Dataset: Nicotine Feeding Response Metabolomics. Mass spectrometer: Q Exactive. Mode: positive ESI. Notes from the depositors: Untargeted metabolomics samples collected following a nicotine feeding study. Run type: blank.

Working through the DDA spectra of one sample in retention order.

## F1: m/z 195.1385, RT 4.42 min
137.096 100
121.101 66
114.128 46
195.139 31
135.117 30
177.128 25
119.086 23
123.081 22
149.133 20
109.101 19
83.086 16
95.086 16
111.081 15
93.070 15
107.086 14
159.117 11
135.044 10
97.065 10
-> Ion formula C12H19O2+; adduct and structure open.
Peak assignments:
83.086 C6H11+ (loss of C6H8O2)
93.070 C7H9+ (loss of C5H10O2)
95.086 C7H11+ (loss of C5H8O2)
97.065 C6H9O+ (loss of C6H10O)
107.086 C8H11+ (loss of C4H8O2)
109.101 C8H13+ (loss of C4H6O2)
111.081 C7H11O+ (loss of C5H8O)
119.086 C9H11+ (loss of C3H8O2)
121.101 C9H13+ (loss of C3H6O2)
135.117 C10H15+ (loss of C2H4O2)
137.096 C9H13O+ (loss of C3H6O)
149.133 C11H17+ (loss of CH2O2)
159.117 C12H15+ (loss of 2 H2O)
177.128 C12H17O+ (loss of H2O)
195.139 C12H19O2+ (precursor)

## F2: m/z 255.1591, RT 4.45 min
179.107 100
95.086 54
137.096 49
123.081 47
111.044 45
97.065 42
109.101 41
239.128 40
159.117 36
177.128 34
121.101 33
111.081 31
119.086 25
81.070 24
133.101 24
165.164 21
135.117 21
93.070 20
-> Ion formula C14H23O4+; adduct and structure open.
Peak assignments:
81.070 C6H9+ (loss of C8H14O4)
93.070 C7H9+ (loss of C7H14O4)
95.086 C7H11+ (loss of C7H12O4)
97.065 C6H9O+ (loss of C8H14O3)
109.101 C8H13+ (loss of C6H10O4)
111.044 C6H7O2+ (loss of C8H16O2)
111.081 C7H11O+ (loss of C7H12O3)
119.086 C9H11+ (loss of C5H12O4)
121.101 C9H13+ (loss of C5H10O4)
133.101 C10H13+ (loss of C4H10O4)
135.117 C10H15+ (loss of C4H8O4)
137.096 C9H13O+ (loss of C5H10O3)
159.117 C12H15+ (loss of C2H8O4)
165.164 C12H21+ (loss of C2H2O4)
177.128 C12H17O+ (loss of C2H6O3)
179.107 C11H15O2+ (loss of C3H8O2)
239.128 C13H19O4+ (loss of CH4)

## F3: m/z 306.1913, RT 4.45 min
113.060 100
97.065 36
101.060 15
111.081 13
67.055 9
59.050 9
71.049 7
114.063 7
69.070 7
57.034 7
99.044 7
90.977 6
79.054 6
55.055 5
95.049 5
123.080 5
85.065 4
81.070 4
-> C14H28NO6+; most likely C14H24O6 as [M+NH4]+. No structure assigned.
Peak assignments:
55.055 C4H7+
57.034 C3H5O+
59.050 C3H7O+
67.055 C5H7+
69.070 C5H9+
71.049 C4H7O+
79.054 C6H7+
85.065 C5H9O+
95.049 C6H7O+
97.065 C6H9O+
99.044 C5H7O2+
101.060 C5H9O2+
111.081 C7H11O+ (loss of C7H17NO5)
113.060 C6H9O2+ (loss of C8H19NO4)

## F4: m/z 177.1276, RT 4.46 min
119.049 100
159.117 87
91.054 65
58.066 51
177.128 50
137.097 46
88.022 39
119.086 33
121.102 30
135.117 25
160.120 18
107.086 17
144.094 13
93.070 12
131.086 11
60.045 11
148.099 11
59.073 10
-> Ion formula C12H17O+; adduct and structure open. Possibly formed in the source.
Peak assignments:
91.054 C7H7+ (loss of C5H10O)
93.070 C7H9+ (loss of C5H8O)
107.086 C8H11+ (loss of C4H6O)
119.049 C8H7O+ (loss of C4H10)
119.086 C9H11+ (loss of C3H6O)
121.102 C9H13+ (loss of C3H4O)
131.086 C10H11+ (loss of C2H6O)
135.117 C10H15+ (loss of C2H2O)
137.097 C9H13O+ (loss of C3H4)
144.094 C11H12+•
159.117 C12H15+ (loss of H2O)
177.128 C12H17O+ (precursor)

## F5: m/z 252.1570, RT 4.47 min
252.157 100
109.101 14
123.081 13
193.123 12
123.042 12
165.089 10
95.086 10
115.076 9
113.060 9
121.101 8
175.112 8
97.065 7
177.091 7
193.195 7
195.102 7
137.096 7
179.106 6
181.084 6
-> Ion formula C12H23NNaO3+; adduct and structure open. This ion alone may not settle the call.
Peak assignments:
95.086 C7H11+ (loss of C5H12NNaO3)
97.065 C6H9O+ (loss of C6H14NNaO2)
109.101 C8H13+ (loss of C4H10NNaO3)
113.060 C6H9O2+ (loss of C6H14NNaO)
115.076 C6H11O2+ (loss of C6H12NNaO)
121.101 C9H13+ (loss of C3H10NNaO3)
123.042 C5H8NaO2+ (loss of C7H15NO)
137.096 C9H13O+ (loss of C3H10NNaO2)
165.089 C8H14NaO2+ (loss of C4H9NO)
175.112 C12H15O+ (loss of H8NNaO2)
179.106 C11H15O2+ (loss of CH8NNaO)
181.084 C8H14NaO3+ (loss of C4H9N)
193.123 C12H17O2+ (loss of H6NNaO)
252.157 C12H23NNaO3+ (precursor)

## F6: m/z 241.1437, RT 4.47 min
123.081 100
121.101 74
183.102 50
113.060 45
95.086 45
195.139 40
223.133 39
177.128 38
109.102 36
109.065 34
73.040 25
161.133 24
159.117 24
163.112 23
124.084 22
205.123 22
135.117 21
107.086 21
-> Ion formula C13H21O4+; adduct and structure open.
Peak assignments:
95.086 C7H11+ (loss of C6H10O4)
107.086 C8H11+ (loss of C5H10O4)
109.065 C7H9O+ (loss of C6H12O3)
109.102 C8H13+ (loss of C5H8O4)
113.060 C6H9O2+ (loss of C7H12O2)
121.101 C9H13+ (loss of C4H8O4)
135.117 C10H15+ (loss of C3H6O4)
159.117 C12H15+ (loss of CH6O4)
161.133 C12H17+ (loss of CH4O4)
163.112 C11H15O+ (loss of C2H6O3)
177.128 C12H17O+ (loss of CH2O2 + H2O)
183.102 C10H15O3+ (loss of C3H6O)
195.139 C12H19O2+ (loss of CH2O2)
205.123 C13H17O2+ (loss of 2 H2O)
223.133 C13H19O3+ (loss of H2O)

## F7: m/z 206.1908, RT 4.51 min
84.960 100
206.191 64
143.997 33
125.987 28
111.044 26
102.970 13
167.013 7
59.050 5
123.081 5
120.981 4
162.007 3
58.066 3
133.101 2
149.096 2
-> Unknown.

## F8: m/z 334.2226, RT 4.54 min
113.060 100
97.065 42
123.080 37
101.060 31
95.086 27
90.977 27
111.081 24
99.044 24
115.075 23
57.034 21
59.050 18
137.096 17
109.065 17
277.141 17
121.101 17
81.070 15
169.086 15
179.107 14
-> C16H32NO6+; most likely C16H28O6 as [M+NH4]+. No structure assigned.
Peak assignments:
57.034 C3H5O+
59.050 C3H7O+
81.070 C6H9+
95.086 C7H11+
97.065 C6H9O+
99.044 C5H7O2+
101.060 C5H9O2+
109.065 C7H9O+
111.081 C7H11O+
113.060 C6H9O2+
115.075 C6H11O2+
121.101 C9H13+
137.096 C9H13O+ (loss of C7H19NO5)
169.086 C9H13O3+ (loss of C7H19NO3)
179.107 C11H15O2+ (loss of C5H17NO4)

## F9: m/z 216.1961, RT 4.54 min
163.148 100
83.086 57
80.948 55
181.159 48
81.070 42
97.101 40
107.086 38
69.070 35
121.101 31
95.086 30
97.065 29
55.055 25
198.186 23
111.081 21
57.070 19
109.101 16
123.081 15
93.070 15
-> Ion formula C12H26NO2+; adduct and structure open.
Peak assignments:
55.055 C4H7+ (loss of C8H19NO2)
57.070 C4H9+ (loss of C8H17NO2)
69.070 C5H9+ (loss of C7H17NO2)
81.070 C6H9+ (loss of C6H17NO2)
83.086 C6H11+ (loss of C6H15NO2)
93.070 C7H9+ (loss of C5H17NO2)
95.086 C7H11+ (loss of C5H15NO2)
97.065 C6H9O+ (loss of C6H17NO)
97.101 C7H13+ (loss of C5H13NO2)
107.086 C8H11+ (loss of C4H15NO2)
109.101 C8H13+ (loss of C4H13NO2)
111.081 C7H11O+ (loss of C5H15NO)
121.101 C9H13+ (loss of C3H13NO2)
163.148 C12H19+ (loss of 2 H2O + NH3)
181.159 C12H21O+ (loss of H2O + NH3)
198.186 C12H24NO+ (loss of H2O)
Chance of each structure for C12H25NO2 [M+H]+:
12-hydroxydodecanamide, NC(=O)CCCCCCCCCCCO 0.15
3-hydroxydodecanamide, CCCCCCCCCC(O)CC(N)=O 0.07
other 0.78

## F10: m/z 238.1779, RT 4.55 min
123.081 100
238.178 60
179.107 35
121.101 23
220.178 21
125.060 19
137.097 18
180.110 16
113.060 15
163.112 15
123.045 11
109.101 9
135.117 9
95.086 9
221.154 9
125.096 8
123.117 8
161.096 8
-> Ion formula C12H25NNaO2+; adduct and structure open. This ion alone may not settle the call.
Peak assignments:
95.086 C7H11+ (loss of C5H14NNaO2)
109.101 C8H13+ (loss of C4H12NNaO2)
113.060 C6H9O2+ (loss of C6H16NNa)
121.101 C9H13+ (loss of C3H12NNaO2)
123.117 C9H15+ (loss of C3H10NNaO2)
125.096 C8H13O+ (loss of C4H12NNaO)
135.117 C10H15+ (loss of C2H10NNaO2)
137.097 C9H13O+ (loss of C3H12NNaO)
238.178 C12H25NNaO2+ (precursor)

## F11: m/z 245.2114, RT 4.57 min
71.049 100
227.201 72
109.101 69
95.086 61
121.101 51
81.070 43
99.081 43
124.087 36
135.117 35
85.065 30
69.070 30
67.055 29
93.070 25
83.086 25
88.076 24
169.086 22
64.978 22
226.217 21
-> C14H29O3+; most likely C14H28O3 as [M+H]+. No structure assigned.
Peak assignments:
67.055 C5H7+ (loss of C9H22O3)
69.070 C5H9+ (loss of C9H20O3)
71.049 C4H7O+ (loss of C10H22O2)
81.070 C6H9+ (loss of C8H20O3)
83.086 C6H11+ (loss of C8H18O3)
85.065 C5H9O+ (loss of C9H20O2)
93.070 C7H9+ (loss of C7H20O3)
95.086 C7H11+ (loss of C7H18O3)
99.081 C6H11O+ (loss of C8H18O2)
109.101 C8H13+ (loss of C6H16O3)
121.101 C9H13+ (loss of C5H16O3)
227.201 C14H27O2+ (loss of H2O)

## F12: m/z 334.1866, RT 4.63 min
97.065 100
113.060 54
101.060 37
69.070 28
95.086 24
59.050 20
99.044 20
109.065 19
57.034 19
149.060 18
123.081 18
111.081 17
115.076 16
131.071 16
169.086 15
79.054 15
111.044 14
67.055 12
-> C15H28NO7+; most likely C15H24O7 as [M+NH4]+. No structure assigned.
Peak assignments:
57.034 C3H5O+
59.050 C3H7O+
67.055 C5H7+
69.070 C5H9+
79.054 C6H7+
95.086 C7H11+
97.065 C6H9O+
99.044 C5H7O2+
101.060 C5H9O2+
109.065 C7H9O+
111.044 C6H7O2+
111.081 C7H11O+
113.060 C6H9O2+
115.076 C6H11O2+
131.071 C6H11O3+
149.060 C9H9O2+ (loss of C6H19NO5)
169.086 C9H13O3+ (loss of C6H15NO4)
Chance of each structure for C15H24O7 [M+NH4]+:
CC1(C)OCC(C2OC(C)(C)OC2C2OC(C)(C)OC2=O)O1 0.11
other 0.89

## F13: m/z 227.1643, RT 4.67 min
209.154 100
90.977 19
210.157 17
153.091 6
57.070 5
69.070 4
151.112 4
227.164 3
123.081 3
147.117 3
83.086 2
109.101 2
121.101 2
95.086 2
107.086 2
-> Ion formula C13H23O3+; adduct and structure open.
Peak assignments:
57.070 C4H9+ (loss of C9H14O3)
69.070 C5H9+ (loss of C8H14O3)
153.091 C9H13O2+ (loss of C4H10O)
209.154 C13H21O2+ (loss of H2O)
227.164 C13H23O3+ (precursor)

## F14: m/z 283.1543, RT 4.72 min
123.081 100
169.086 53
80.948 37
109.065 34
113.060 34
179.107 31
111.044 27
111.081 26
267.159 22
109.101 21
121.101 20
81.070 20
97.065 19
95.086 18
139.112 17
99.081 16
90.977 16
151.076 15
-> C15H23O5+; most likely C15H22O5 as [M+H]+. No structure assigned.
Peak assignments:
81.070 C6H9+
95.086 C7H11+ (loss of C8H12O5)
97.065 C6H9O+ (loss of C9H14O4)
99.081 C6H11O+ (loss of C9H12O4)
109.065 C7H9O+ (loss of C8H14O4)
109.101 C8H13+ (loss of C7H10O5)
111.044 C6H7O2+ (loss of C9H16O3)
111.081 C7H11O+ (loss of C8H12O4)
113.060 C6H9O2+ (loss of C9H14O3)
121.101 C9H13+ (loss of C6H10O5)
139.112 C9H15O+ (loss of C6H8O4)
151.076 C9H11O2+ (loss of C6H12O3)
169.086 C9H13O3+ (loss of C6H10O2)
179.107 C11H15O2+ (loss of C4H8O3)
Chance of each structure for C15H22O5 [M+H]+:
artemisinin, CC1CCC2C(C)C(=O)OC3OC4(C)CCC1C32OO4 0.29
CC1CCC23OOC(C)(O2)C2OC3(C1)C(C)C(=O)C2C 0.06
CC(C=CC1(O)C2(C)COC1(C)CC(O)C2)=CC(=O)O 0.05
other 0.60

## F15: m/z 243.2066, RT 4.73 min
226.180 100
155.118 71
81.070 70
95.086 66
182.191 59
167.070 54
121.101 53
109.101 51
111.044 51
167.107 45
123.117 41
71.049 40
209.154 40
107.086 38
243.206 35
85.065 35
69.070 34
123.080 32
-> Tentative composition C13H27N2O2+. This ion alone may not settle the call.
Peak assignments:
69.070 C5H9+ (loss of C8H18N2O2)
71.049 C4H7O+ (loss of C9H20N2O)
81.070 C6H9+ (loss of C7H18N2O2)
85.065 C5H9O+ (loss of C8H18N2O)
95.086 C7H11+ (loss of C6H16N2O2)
107.086 C8H11+ (loss of C5H16N2O2)
109.101 C8H13+ (loss of C5H14N2O2)
111.044 C6H7O2+ (loss of C7H20N2)
121.101 C9H13+ (loss of C4H14N2O2)
123.117 C9H15+ (loss of C4H12N2O2)
155.118 C8H15N2O+ (loss of C5H12O)
182.191 C12H24N+ (loss of CH3NO2)
226.180 C13H24NO2+ (loss of NH3)
243.206 C13H27N2O2+ (precursor)

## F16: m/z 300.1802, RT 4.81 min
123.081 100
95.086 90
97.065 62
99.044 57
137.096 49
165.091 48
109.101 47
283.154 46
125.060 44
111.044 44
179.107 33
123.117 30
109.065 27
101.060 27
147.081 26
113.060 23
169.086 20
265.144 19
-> Ion formula C15H26NO5+; adduct and structure open.
Peak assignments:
95.086 C7H11+
97.065 C6H9O+
99.044 C5H7O2+
101.060 C5H9O2+ (loss of C10H17NO3)
109.065 C7H9O+ (loss of C8H17NO4)
109.101 C8H13+ (loss of C7H13NO5)
111.044 C6H7O2+ (loss of C9H19NO3)
113.060 C6H9O2+ (loss of C9H17NO3)
123.117 C9H15+ (loss of C6H11NO5)
125.060 C7H9O2+ (loss of C8H17NO3)
137.096 C9H13O+ (loss of C6H13NO4)
147.081 C10H11O+ (loss of C5H15NO4)
165.091 C10H13O2+ (loss of C5H13NO3)
169.086 C9H13O3+ (loss of C6H13NO2)
179.107 C11H15O2+ (loss of C4H11NO3)
265.144 C15H21O4+ (loss of H2O + NH3)
283.154 C15H23O5+ (loss of NH3)

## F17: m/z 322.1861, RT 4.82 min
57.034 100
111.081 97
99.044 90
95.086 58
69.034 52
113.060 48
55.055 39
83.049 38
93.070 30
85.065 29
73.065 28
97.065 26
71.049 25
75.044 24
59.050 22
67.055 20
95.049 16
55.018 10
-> C14H28NO7+; most likely C14H24O7 as [M+NH4]+. No structure assigned.
Peak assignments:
55.018 C3H3O+
55.055 C4H7+
57.034 C3H5O+
59.050 C3H7O+
67.055 C5H7+
69.034 C4H5O+
71.049 C4H7O+
73.065 C4H9O+
75.044 C3H7O2+
83.049 C5H7O+
85.065 C5H9O+
93.070 C7H9+
95.049 C6H7O+
95.086 C7H11+
97.065 C6H9O+
99.044 C5H7O2+
111.081 C7H11O+
113.060 C6H9O2+
Chance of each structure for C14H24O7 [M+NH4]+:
OCC(COCC1CO1)(COCC1CO1)COCC1CO1 0.07
1,2,4-tris(oxiran-2-ylmethoxy)pentan-3-ol, CC(OCC1CO1)C(O)C(COCC1CO1)OCC1CO1 0.03
other 0.90

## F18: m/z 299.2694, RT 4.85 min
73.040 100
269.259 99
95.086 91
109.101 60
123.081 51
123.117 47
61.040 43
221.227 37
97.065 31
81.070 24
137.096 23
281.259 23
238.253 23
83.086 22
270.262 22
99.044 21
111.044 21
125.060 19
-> C17H35N2O2+; most likely C17H34N2O2 as [M+H]+. No structure assigned.
Peak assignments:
73.040 C2H5N2O+
81.070 C6H9+
83.086 C6H11+
95.086 C7H11+
97.065 C6H9O+
99.044 C5H7O2+
109.101 C8H13+ (loss of C9H22N2O2)
111.044 C6H7O2+ (loss of C11H28N2)
123.117 C9H15+ (loss of C8H20N2O2)
125.060 C7H9O2+ (loss of C10H26N2)
137.096 C9H13O+ (loss of C8H22N2O)
221.227 C16H29+ (loss of CH6N2O2)
238.253 C16H32N+ (loss of CH3NO2)
269.259 C16H33N2O+ (loss of CH2O)
281.259 C17H33N2O+ (loss of H2O)

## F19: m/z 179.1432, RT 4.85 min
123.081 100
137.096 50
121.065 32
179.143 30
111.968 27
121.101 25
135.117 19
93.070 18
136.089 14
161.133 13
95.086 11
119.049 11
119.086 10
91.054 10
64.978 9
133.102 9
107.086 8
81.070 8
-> Ion formula C12H19O+; adduct and structure open.
Peak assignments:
81.070 C6H9+ (loss of C6H10O)
91.054 C7H7+ (loss of C5H12O)
93.070 C7H9+ (loss of C5H10O)
95.086 C7H11+ (loss of C5H8O)
107.086 C8H11+ (loss of C4H8O)
119.086 C9H11+ (loss of C3H8O)
121.065 C8H9O+ (loss of C4H10)
121.101 C9H13+ (loss of C3H6O)
133.102 C10H13+ (loss of C2H6O)
135.117 C10H15+ (loss of C2H4O)
136.089 C9H12O+•
137.096 C9H13O+ (loss of C3H6)
161.133 C12H17+ (loss of H2O)
179.143 C12H19O+ (precursor)

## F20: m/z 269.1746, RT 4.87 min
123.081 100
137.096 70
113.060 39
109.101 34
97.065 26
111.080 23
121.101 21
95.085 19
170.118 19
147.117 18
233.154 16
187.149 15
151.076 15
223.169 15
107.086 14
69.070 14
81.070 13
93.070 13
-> Ion formula C15H25O4+; adduct and structure open.
Peak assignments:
69.070 C5H9+
81.070 C6H9+ (loss of C9H16O4)
93.070 C7H9+ (loss of C8H16O4)
95.085 C7H11+ (loss of C8H14O4)
97.065 C6H9O+ (loss of C9H16O3)
107.086 C8H11+ (loss of C7H14O4)
109.101 C8H13+ (loss of C7H12O4)
111.080 C7H11O+ (loss of C8H14O3)
113.060 C6H9O2+ (loss of C9H16O2)
121.101 C9H13+ (loss of C6H12O4)
137.096 C9H13O+ (loss of C6H12O3)
147.117 C11H15+ (loss of C4H10O4)
151.076 C9H11O2+ (loss of C6H14O2)
187.149 C14H19+ (loss of CH6O4)
223.169 C14H23O2+ (loss of CH2O2)
233.154 C15H21O2+ (loss of 2 H2O)
